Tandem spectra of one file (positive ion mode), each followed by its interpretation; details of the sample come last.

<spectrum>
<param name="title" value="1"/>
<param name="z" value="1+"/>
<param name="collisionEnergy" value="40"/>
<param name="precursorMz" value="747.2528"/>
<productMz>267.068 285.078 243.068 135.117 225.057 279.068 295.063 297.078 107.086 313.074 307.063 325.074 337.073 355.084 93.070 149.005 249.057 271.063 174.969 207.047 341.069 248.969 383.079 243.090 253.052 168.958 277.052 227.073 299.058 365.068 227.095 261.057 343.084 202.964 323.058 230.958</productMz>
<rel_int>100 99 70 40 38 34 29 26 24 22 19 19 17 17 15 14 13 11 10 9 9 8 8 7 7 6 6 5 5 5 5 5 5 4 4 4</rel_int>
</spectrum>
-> C31H41F2N4O15+ fits the precursor and fragments; [M+H]+ of C31H40F2N4O15. Structure not assigned.
Peak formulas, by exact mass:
m/z 248.969 C4H3F2O10+
m/z 227.095 C6H13F2N4O3+
m/z 207.047 C8H9F2O4+
m/z 174.969 C2HF2O7+
m/z 149.005 C5H3F2O3+
m/z 135.117 C10H15+
m/z 107.086 C8H11+
m/z 93.070 C7H9+

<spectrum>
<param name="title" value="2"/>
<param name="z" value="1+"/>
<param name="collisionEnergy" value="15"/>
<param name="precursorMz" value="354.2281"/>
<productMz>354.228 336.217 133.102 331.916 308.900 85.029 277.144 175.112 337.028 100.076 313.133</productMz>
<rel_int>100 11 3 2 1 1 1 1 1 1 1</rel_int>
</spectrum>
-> Composition C19H32NO5+; not identified further.
Peak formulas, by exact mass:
m/z 354.228 C19H32NO5+ precursor
m/z 336.217 C19H30NO4+ (loss of H2O)
m/z 277.144 C16H21O4+ (loss of C3H11NO)
m/z 175.112 C12H15O+
m/z 133.102 C10H13+
m/z 100.076 C5H10NO+
m/z 85.029 C4H5O2+

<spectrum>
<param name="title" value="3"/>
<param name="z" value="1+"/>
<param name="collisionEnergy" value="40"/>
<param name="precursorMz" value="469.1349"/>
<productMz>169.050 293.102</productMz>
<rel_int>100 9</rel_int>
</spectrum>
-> Composition C21H25O12+; not identified further.
Peak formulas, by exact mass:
m/z 293.102 C15H17O6+
m/z 169.050 C8H9O4+

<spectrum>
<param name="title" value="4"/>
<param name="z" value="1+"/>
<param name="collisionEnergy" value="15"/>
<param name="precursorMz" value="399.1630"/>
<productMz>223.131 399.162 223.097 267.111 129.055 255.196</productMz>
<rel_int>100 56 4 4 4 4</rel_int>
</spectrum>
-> Likely formula C17H28O9 ([M+Na]+, ion C17H28NaO9+).
Peak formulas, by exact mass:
m/z 399.162 C17H28NaO9+ precursor
m/z 223.131 C11H20NaO3+
m/z 223.097 C12H15O4+

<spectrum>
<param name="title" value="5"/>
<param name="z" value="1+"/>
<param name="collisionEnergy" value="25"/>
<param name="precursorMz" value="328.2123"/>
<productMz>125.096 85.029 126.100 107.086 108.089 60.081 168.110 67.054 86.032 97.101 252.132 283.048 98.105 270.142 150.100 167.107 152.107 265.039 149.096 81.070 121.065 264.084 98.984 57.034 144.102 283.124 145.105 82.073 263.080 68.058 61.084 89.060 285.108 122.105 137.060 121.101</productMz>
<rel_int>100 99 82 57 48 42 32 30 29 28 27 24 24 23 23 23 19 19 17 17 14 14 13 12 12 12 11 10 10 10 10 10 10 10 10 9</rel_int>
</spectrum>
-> Fragments are those of a acylcarnitine. Mass fits CAR 10:2;O, C17H29NO5, as [M+H]+. Only the carbons, unsaturation and extra oxygens of the chain are known.
Peak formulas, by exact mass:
m/z 167.107 C10H15O2+
m/z 152.107 C9H14NO+
m/z 149.096 C10H13O+
m/z 144.102 C7H14NO2+
m/z 137.060 C8H9O2+
m/z 125.096 C8H13O+
m/z 121.101 C9H13+
m/z 121.065 C8H9O+
m/z 107.086 C8H11+
m/z 97.101 C7H13+
m/z 85.029 C4H5O2+
m/z 81.070 C6H9+
m/z 67.054 C5H7+
m/z 60.081 C3H10N+
m/z 57.034 C3H5O+

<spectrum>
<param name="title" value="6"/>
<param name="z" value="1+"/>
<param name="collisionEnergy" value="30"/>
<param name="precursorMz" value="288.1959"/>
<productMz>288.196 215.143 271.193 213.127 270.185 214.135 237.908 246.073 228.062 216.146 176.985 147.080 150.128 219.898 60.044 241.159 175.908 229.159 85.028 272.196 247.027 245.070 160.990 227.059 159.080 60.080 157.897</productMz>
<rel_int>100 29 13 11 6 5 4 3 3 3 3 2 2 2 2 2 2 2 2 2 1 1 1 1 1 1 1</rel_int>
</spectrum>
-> Composition C18H26NO2+; not identified further.
Peak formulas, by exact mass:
m/z 288.196 C18H26NO2+ precursor
m/z 271.193 C18H25NO+•
m/z 270.185 C18H24NO+ (loss of H2O)
m/z 241.159 C17H21O+ (loss of CH5NO)
m/z 229.159 C16H21O+ (loss of C2H5NO)
m/z 215.143 C15H19O+ (loss of C3H7NO)
m/z 214.135 C15H18O+•
m/z 213.127 C15H17O+ (loss of C3H9NO)
m/z 159.080 C11H11O+
m/z 150.128 C10H16N+
m/z 147.080 C10H11O+
m/z 85.028 C4H5O2+
m/z 60.080 C3H10N+
m/z 60.044 C2H6NO+

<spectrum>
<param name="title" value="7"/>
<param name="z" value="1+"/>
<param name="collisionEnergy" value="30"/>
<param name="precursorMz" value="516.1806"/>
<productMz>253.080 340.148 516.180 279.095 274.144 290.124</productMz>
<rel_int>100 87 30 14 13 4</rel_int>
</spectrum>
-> Likely formula C25H29N3O7S ([M+H]+, ion C25H30N3O7S+). Class: Benzothiazepines.
Peak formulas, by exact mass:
m/z 516.180 C25H30N3O7S+ precursor
m/z 340.148 C19H22N3OS+
m/z 290.124 C12H20NO7+
m/z 279.095 C17H15N2S+
m/z 274.144 C16H20NO3+
m/z 253.080 C15H13N2S+
Ranked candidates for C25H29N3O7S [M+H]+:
O=C(O)C1OC(OCCN2CCN(C3=Nc4ccccc4Sc4ccccc43)CC2)C(O)C(O)C1O (in silico), p=0.23
other, p=0.77

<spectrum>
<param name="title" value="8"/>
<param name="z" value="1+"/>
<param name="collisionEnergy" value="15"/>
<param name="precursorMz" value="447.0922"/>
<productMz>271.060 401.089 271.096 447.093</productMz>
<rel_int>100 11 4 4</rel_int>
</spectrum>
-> Composition C21H19O11+; not identified further.
Peak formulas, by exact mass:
m/z 447.093 C21H19O11+ precursor
m/z 271.096 C16H15O4+
m/z 271.060 C15H11O5+
Ranked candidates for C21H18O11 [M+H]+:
O=C(O)C1OC(Oc2ccc(-c3coc4cc(O)cc(O)c4c3=O)cc2)C(O)C(O)C1O, p=0.19
baicalin, O=C(O)C1OC(Oc2cc3oc(-c4ccccc4)cc(=O)c3c(O)c2O)C(O)C(O)C1O, p=0.05
O=C(O)C1OC(Oc2cc(O)c3c(=O)c(-c4ccc(O)cc4)coc3c2)C(O)C(O)C1O, p=0.04
other, p=0.72

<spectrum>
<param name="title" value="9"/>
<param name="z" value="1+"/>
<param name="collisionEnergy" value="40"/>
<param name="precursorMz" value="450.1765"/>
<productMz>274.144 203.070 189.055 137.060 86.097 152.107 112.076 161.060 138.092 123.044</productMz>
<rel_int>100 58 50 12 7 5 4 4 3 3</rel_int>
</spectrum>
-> Likely formula C22H27NO9 ([M+H]+, ion C22H28NO9+).
Peak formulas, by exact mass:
m/z 274.144 C16H20NO3+
m/z 203.070 C12H11O3+
m/z 189.055 C11H9O3+
m/z 152.107 C9H14NO+
m/z 137.060 C8H9O2+
m/z 86.097 C5H12N+
Ranked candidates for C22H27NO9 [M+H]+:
O=C(O)C1OC(Oc2cc(C=CC=CC(=O)N3CCCCC3)ccc2O)C(O)C(O)C1O, p=0.17
O=C(O)C1OC(Oc2ccc(C=CC=CC(=O)N3CCCCC3)cc2O)C(O)C(O)C1O (in silico), p=0.06
other, p=0.77

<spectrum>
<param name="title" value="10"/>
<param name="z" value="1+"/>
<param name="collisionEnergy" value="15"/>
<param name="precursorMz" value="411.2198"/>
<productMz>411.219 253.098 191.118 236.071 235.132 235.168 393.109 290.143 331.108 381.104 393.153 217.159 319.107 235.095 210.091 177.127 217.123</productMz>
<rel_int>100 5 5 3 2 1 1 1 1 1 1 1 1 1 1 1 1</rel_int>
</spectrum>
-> Risperidone, Cc1nc2n(c(=O)c1CCN1CCC(c3noc4cc(F)ccc34)CC1)CCCC2; C23H27FN4O2, [M+H]+. No standard was run.
Peak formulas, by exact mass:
m/z 411.219 C23H28FN4O2+ precursor
m/z 253.098 C15H13N2O2+
m/z 236.071 C15H10NO2+
m/z 235.168 C13H21N3O+•
m/z 235.132 C12H17N3O2+•
m/z 217.159 C15H21O+
m/z 217.123 C14H17O2+
m/z 210.091 C14H12NO+
m/z 191.118 C11H15N2O+ from *CCc1c(C)nc2n(c1=O)CCCC2
m/z 177.127 C12H17O+
Ranked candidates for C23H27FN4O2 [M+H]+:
Risperidone, Cc1nc2n(c(=O)c1CCN1CCC(c3noc4cc(F)ccc34)CC1)CCCC2, p=0.95
other, p=0.05

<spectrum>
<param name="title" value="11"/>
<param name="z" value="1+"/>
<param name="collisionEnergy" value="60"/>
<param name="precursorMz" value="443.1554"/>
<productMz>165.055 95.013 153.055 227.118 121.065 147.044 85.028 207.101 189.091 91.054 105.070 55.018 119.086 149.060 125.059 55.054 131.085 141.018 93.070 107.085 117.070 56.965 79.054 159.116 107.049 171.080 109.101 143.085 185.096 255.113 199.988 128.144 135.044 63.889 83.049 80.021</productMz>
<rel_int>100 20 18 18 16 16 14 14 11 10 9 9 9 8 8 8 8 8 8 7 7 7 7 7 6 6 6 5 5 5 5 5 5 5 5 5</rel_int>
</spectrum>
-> Likely formula C20H26O11 ([M+H]+, ion C20H27O11+).
Peak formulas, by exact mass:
m/z 207.101 C12H15O3+
m/z 189.091 C12H13O2+
m/z 185.096 C13H13O+
m/z 171.080 C12H11O+
m/z 165.055 C9H9O3+
m/z 159.116 C12H15+
m/z 153.055 C8H9O3+
m/z 149.060 C9H9O2+
m/z 147.044 C9H7O2+
m/z 143.085 C11H11+
m/z 141.018 C6H5O4+
m/z 135.044 C8H7O2+
m/z 131.085 C10H11+
m/z 125.059 C7H9O2+
m/z 121.065 C8H9O+
m/z 119.086 C9H11+
m/z 117.070 C9H9+
m/z 109.101 C8H13+
m/z 107.085 C8H11+
m/z 107.049 C7H7O+
m/z 105.070 C8H9+
m/z 95.013 C5H3O2+
m/z 93.070 C7H9+
m/z 91.054 C7H7+
m/z 85.028 C4H5O2+
m/z 83.049 C5H7O+
m/z 79.054 C6H7+
m/z 55.054 C4H7+
m/z 55.018 C3H3O+

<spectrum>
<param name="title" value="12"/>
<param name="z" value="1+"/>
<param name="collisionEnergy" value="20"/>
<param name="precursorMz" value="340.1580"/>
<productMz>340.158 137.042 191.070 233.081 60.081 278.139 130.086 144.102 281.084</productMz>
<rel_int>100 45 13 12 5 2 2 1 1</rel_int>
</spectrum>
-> Likely formula C17H26NO4S ([M]+, ion C17H26NO4S+).
Peak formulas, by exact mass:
m/z 340.158 C17H26NO4S+ precursor
m/z 278.139 C15H20NO4+ (loss of C2H6S)
m/z 233.081 C13H13O4+
m/z 191.070 C11H11O3+
m/z 137.042 C8H9S+
m/z 60.081 C3H10N+
Ranked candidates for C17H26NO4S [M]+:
CSC(CC(=O)OC(CC(=O)O)C[N+](C)(C)C)c1ccccc1 (in silico), p=0.16
other, p=0.84

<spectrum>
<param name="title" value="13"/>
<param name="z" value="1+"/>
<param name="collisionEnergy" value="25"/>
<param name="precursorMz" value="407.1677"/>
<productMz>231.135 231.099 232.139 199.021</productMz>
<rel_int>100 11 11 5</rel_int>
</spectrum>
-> Likely formula C19H28O8 ([M+Na]+, ion C19H28NaO8+).
Peak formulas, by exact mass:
m/z 231.135 C13H20NaO2+
m/z 231.099 C12H16NaO3+
m/z 199.021 C6H8NaO6+

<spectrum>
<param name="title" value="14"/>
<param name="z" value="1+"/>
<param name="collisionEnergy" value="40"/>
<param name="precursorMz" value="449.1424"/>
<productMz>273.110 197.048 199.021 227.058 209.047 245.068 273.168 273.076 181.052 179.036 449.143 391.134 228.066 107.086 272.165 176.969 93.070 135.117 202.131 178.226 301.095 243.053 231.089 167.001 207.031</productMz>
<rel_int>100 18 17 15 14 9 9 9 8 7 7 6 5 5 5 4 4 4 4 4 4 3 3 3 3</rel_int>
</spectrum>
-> Composition C20H26NaO10+; not identified further. This ion alone may not settle the call.
Peak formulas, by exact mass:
m/z 449.143 C20H26NaO10+ precursor
m/z 273.110 C14H18NaO4+
m/z 273.076 C15H13O5+
m/z 199.021 C6H8NaO6+
m/z 107.086 C8H11+
m/z 93.070 C7H9+

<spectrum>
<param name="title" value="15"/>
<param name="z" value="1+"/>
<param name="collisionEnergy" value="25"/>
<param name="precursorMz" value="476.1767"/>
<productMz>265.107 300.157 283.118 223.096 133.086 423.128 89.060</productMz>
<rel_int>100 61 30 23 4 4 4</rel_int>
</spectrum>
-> Likely formula C20H26O12 ([M+NH4]+, ion C20H30NO12+).
Peak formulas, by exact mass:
m/z 300.157 C15H24O6+•
m/z 283.118 C14H19O6+
m/z 265.107 C14H17O5+
m/z 223.096 C12H15O4+
m/z 133.086 C6H13O3+

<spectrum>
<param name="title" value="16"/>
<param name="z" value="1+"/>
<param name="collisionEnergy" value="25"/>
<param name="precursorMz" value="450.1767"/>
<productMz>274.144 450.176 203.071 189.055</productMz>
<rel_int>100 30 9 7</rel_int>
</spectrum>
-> Likely formula C22H27NO9 ([M+H]+, ion C22H28NO9+).
Peak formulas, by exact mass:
m/z 450.176 C22H28NO9+ precursor
m/z 274.144 C16H20NO3+
m/z 203.071 C12H11O3+
m/z 189.055 C11H9O3+
Ranked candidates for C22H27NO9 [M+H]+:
O=C(O)C1OC(Oc2cc(C=CC=CC(=O)N3CCCCC3)ccc2O)C(O)C(O)C1O, p=0.13
O=C(O)C1OC(Oc2ccc(C=CC=CC(=O)N3CCCCC3)cc2O)C(O)C(O)C1O (in silico), p=0.12
other, p=0.75

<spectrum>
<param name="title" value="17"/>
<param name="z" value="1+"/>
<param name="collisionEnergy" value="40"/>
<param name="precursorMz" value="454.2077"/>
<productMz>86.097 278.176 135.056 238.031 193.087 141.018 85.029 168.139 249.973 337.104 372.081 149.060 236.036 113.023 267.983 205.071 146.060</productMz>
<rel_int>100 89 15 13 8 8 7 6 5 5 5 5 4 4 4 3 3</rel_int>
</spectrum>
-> Likely formula C22H31NO9 ([M+H]+, ion C22H32NO9+). Class: Organooxygen compounds.
Peak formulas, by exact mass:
m/z 278.176 C16H24NO3+
m/z 193.087 C11H13O3+
m/z 168.139 C10H18NO+
m/z 149.060 C9H9O2+
m/z 141.018 C6H5O4+
m/z 86.097 C5H12N+
m/z 85.029 C4H5O2+
Ranked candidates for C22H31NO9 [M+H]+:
O=C(O)C1OC(Oc2cc(CCCCC(=O)N3CCCCC3)ccc2O)C(O)C(O)C1O (in silico), p=0.12
O=C(O)C1OC(Oc2ccc(CCCCC(=O)N3CCCCC3)cc2O)C(O)C(O)C1O (in silico), p=0.10
other, p=0.78

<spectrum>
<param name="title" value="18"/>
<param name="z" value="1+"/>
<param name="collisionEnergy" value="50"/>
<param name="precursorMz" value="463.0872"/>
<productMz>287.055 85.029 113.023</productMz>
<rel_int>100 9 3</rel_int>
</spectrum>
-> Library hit: Kaempferol 3-glucuronide; C21H18O12; [M+H]+; O=C(O)C1OC(Oc2c(-c3ccc(O)cc3)oc3cc(O)cc(O)c3c2=O)C(O)C(O)C1O. Isomers are not excluded.
Peak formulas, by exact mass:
m/z 287.055 C15H11O6+
m/z 113.023 C5H5O3+
m/z 85.029 C4H5O2+

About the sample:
Organism listed for the study: Homo sapiens
Title: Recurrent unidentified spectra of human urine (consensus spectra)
